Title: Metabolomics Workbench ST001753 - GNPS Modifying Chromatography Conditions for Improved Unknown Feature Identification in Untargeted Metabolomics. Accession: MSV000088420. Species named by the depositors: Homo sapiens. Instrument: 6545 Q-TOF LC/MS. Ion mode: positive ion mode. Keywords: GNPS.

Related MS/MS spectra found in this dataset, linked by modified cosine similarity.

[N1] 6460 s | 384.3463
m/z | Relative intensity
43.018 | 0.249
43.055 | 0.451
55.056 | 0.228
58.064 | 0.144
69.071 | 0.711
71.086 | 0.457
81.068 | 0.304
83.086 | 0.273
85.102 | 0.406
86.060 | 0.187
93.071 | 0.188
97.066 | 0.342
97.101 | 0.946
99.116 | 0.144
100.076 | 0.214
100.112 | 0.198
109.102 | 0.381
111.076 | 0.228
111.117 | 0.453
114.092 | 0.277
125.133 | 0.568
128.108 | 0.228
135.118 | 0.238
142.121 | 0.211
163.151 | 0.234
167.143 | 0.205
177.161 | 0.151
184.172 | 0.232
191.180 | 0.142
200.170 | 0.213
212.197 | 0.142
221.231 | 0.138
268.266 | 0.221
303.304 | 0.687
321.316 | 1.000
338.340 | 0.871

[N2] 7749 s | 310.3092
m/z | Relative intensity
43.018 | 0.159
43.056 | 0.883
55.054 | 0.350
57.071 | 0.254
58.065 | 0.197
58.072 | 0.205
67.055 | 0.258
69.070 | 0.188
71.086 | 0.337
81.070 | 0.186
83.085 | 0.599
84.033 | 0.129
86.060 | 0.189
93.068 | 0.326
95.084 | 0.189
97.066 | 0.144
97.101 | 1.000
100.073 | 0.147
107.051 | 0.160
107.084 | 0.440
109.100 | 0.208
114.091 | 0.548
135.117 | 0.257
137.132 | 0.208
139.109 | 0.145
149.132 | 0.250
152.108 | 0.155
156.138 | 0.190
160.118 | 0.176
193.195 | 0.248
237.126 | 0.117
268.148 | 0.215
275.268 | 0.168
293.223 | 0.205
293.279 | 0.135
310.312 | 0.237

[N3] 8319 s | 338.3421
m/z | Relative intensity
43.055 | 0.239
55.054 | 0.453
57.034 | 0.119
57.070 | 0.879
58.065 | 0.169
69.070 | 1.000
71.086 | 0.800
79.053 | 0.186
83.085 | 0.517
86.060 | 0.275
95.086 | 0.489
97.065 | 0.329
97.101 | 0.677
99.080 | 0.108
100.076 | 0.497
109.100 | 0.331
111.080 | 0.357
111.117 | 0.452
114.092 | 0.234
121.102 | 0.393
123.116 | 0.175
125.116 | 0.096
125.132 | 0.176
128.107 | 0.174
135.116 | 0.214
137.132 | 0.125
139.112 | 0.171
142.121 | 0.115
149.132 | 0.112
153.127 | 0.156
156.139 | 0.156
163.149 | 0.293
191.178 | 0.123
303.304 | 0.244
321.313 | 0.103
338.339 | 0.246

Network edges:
N3 = N2 +C2H4 (28.033)
N1 = N3 +CH2O2 (46.004)

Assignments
N3: Lipid FA 22:1 amide (C22H43NO, [M+H]+); chains and positions are not fixed. Confidence 0.90.
N2: The ion is C20H40NO+.
N1: Likely formula C23H45NO3 ([M+H]+, ion C23H46NO3+).
